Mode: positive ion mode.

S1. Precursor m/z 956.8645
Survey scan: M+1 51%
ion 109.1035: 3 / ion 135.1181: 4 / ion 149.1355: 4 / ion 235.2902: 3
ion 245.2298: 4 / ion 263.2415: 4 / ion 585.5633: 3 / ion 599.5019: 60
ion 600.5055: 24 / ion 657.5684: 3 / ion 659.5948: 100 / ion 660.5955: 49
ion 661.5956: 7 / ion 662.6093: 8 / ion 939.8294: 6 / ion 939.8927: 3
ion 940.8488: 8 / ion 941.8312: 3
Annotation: Ion formula C61H114NO6+; adduct and structure open. (p = 1.00). RT 10.0 min. CE 20.
Peak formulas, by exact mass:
- 662.6093 C42H80NO4+
- 659.5948 C43H79O4+
- 599.5019 C39H67O4+
- 135.1181 C10H15+

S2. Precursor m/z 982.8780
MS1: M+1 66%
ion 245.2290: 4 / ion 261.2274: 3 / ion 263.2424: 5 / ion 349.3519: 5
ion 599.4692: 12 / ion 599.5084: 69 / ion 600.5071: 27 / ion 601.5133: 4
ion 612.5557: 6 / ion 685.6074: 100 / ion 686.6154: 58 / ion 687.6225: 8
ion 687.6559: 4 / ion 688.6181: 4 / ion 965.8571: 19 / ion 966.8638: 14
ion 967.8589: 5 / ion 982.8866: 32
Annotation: [M+NH4]+ of TG 60:5, C63H112O6 (rule-based lipid annotation). Only the total of carbons and double bonds is known. RT 10.0 min. CE 20.
Peak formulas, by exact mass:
- 982.8866 precursor
- 965.8571 C63H113O6+ (NH3 lost)
- 685.6074 C45H81O4+
- 612.5557 C37H74NO5+
- 599.5084 C39H67O4+
- 599.4692 C38H63O5+

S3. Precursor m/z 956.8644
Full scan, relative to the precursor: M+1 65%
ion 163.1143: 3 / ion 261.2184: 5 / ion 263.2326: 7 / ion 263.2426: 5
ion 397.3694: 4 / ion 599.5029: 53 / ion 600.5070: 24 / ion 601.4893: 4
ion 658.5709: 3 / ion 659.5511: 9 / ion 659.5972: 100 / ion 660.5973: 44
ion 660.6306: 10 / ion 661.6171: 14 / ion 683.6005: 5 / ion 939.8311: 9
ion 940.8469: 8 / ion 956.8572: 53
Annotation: Ion formula C61H114NO6+; adduct and structure open. Likely class: Glycerolipids. (p = 1.00). RT 10.0 min. CE 20.
Peak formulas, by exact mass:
- 956.8572 precursor
- 939.8311 C61H111O6+ (NH3 lost)
- 683.6005 C45H79O4+
- 661.6171 C43H81O4+
- 660.6306 C43H82NO3+
- 660.5973 C42H78NO4+
- 659.5972 C43H79O4+
- 599.5029 C39H67O4+
- 397.3694 C25H49O3+

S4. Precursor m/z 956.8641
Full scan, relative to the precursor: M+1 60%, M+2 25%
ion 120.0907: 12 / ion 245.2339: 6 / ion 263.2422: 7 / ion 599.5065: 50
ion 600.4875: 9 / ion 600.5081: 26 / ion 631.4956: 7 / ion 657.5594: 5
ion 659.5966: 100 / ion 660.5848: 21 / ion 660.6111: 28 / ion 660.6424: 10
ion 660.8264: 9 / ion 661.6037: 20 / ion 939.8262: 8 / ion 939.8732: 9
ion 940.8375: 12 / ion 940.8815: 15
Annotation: Ion formula C61H114NO6+; adduct and structure open. Likely class: Glycerolipids. (p = 1.00). RT 10.0 min. CE 20.
Peak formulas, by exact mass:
- 940.8375 C60H110NO6+ (CH4 lost)
- 660.6111 C39H82NO6+
- 659.5966 C43H79O4+
- 631.4956 C39H67O6+
- 599.5065 C39H67O4+

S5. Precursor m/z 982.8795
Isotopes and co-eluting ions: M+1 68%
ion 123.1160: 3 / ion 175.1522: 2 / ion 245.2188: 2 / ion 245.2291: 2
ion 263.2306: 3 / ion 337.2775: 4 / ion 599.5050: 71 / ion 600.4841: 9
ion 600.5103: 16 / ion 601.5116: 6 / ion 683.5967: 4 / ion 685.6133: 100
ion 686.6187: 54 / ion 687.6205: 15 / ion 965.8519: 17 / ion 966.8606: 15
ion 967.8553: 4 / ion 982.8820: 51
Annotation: [M+NH4]+ of TG 60:5, C63H112O6 (rule-based lipid annotation). RT 10.0 min. CE 20.
Peak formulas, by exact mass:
- 982.8820 precursor
- 965.8519 C63H113O6+ (NH3 lost)
- 685.6133 C45H81O4+
- 683.5967 C45H79O4+
- 599.5050 C39H67O4+

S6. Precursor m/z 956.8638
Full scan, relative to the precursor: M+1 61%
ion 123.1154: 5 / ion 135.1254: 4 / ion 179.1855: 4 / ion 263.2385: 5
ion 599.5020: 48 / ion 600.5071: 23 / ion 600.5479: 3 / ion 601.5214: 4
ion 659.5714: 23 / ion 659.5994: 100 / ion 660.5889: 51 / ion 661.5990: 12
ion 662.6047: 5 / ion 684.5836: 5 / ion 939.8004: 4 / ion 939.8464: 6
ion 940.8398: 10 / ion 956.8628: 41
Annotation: Ion formula C61H114NO6+; adduct and structure open. Likely class: Glycerolipids. (p = 1.00). RT 10.0 min. CE 20.
Peak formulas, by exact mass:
- 956.8628 precursor
- 940.8398 C60H110NO6+ (CH4 lost)
- 660.5889 C42H78NO4+
- 659.5994 C43H79O4+
- 599.5020 C39H67O4+
- 263.2385 C18H31O+

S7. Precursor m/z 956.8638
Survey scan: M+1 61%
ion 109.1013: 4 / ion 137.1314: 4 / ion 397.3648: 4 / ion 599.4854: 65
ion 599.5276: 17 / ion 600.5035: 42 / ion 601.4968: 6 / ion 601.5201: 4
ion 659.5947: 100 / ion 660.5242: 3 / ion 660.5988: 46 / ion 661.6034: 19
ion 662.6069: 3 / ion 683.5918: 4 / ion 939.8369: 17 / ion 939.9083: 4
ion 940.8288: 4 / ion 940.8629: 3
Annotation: Ion formula C61H114NO6+; adduct and structure open. Likely class: Glycerolipids. (p = 0.99). RT 10.0 min. CE 20.
Peak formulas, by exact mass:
- 940.8288 C60H110NO6+ (CH4 lost)
- 939.8369 C61H111O6+ (NH3 lost)
- 659.5947 C43H79O4+
- 601.5201 C39H69O4+
- 600.5035 C38H66NO4+

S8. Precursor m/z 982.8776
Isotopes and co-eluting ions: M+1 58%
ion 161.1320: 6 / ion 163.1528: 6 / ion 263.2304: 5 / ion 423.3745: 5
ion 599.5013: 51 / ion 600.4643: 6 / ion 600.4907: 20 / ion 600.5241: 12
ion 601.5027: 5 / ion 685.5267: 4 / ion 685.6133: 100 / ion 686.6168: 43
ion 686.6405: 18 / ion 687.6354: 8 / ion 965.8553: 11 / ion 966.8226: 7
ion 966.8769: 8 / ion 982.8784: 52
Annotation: triacylglycerol; TG 60:5; C63H112O6; [M+NH4]+. RT 10.0 min. CE 20.
Peak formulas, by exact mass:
- 982.8784 precursor
- 965.8553 C63H113O6+ (NH3 lost)
- 686.6405 C45H84NO3+
- 685.6133 C45H81O4+
- 600.5241 C35H70NO6+
- 600.4643 C37H62NO5+
- 599.5013 C39H67O4+
- 161.1320 C12H17+

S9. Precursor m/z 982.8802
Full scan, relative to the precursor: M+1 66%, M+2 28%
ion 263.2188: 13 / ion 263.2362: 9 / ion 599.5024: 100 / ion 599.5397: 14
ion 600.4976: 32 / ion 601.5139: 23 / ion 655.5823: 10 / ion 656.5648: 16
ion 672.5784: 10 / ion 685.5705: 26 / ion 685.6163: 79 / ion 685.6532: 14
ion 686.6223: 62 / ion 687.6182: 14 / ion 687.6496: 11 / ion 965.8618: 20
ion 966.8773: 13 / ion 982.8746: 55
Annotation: Ion formula C63H116NO6+; adduct and structure open. (p = 0.98). RT 10.0 min. CE 20.
Peak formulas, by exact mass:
- 982.8746 precursor
- 687.6496 C42H87O6+
- 685.6532 C46H85O3+
- 685.6163 C45H81O4+
- 656.5648 C42H74NO4+
- 655.5823 C40H79O6+
- 600.4976 C38H66NO4+
- 599.5397 C40H71O3+
- 599.5024 C39H67O4+
- 263.2362 C18H31O+

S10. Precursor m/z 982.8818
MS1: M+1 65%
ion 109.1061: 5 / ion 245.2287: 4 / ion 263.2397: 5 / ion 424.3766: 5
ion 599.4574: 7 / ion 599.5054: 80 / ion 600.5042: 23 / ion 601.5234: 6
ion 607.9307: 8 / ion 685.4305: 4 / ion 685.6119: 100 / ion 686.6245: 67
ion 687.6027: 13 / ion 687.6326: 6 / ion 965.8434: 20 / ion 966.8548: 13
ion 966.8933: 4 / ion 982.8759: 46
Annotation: Ion formula C63H116NO6+; adduct and structure open. Likely class: Glycerolipids. (p = 0.99). RT 10.0 min. CE 20.
Peak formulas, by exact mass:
- 982.8759 precursor
- 966.8548 C62H112NO6+ (CH4 lost)
- 687.6326 C45H83O4+
- 686.6245 C41H84NO6+
- 685.6119 C45H81O4+
- 601.5234 C39H69O4+
- 599.5054 C39H67O4+
- 424.3766 C26H50NO3+

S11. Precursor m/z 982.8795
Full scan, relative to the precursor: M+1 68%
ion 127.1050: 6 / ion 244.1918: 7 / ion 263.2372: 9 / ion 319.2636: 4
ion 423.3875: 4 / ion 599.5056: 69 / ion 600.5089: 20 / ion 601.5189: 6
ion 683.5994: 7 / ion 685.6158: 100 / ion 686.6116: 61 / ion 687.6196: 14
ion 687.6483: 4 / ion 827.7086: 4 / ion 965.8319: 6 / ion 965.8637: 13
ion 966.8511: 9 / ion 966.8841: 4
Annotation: Ion formula C63H116NO6+; adduct and structure open. Likely class: Glycerolipids. (p = 0.99). RT 10.0 min. CE 20.
Peak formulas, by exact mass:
- 966.8511 C62H112NO6+ (CH4 lost)
- 827.7086 C53H95O6+ (C10H21N lost)
- 687.6483 C42H87O6+
- 686.6116 C44H80NO4+
- 685.6158 C45H81O4+
- 683.5994 C45H79O4+
- 601.5189 C39H69O4+
- 599.5056 C39H67O4+
- 263.2372 C18H31O+
- 244.1918 C13H26NO3+

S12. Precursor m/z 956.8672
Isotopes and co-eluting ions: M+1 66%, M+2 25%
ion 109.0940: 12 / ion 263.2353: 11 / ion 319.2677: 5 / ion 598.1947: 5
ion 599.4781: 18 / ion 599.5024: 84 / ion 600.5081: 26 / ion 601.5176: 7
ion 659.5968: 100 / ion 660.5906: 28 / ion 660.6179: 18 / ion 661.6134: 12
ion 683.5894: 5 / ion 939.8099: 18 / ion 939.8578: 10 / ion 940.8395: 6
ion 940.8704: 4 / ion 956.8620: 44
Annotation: Ion formula C61H114NO6+; adduct and structure open. Likely class: Glycerolipids. (p = 1.00). RT 10.0 min. CE 20.
Peak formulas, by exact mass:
- 956.8620 precursor
- 940.8395 C60H110NO6+ (CH4 lost)
- 661.6134 C43H81O4+
- 660.6179 C39H82NO6+
- 660.5906 C42H78NO4+
- 659.5968 C43H79O4+
- 601.5176 C39H69O4+
- 599.5024 C39H67O4+
- 263.2353 C18H31O+

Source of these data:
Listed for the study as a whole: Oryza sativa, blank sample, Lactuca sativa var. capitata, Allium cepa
MS platform: Waters Xevo G2 Q-Tof
Run details: organism: Triticum aestivum; tissue: Endosperm; cultivar: Nanbu komugi
Data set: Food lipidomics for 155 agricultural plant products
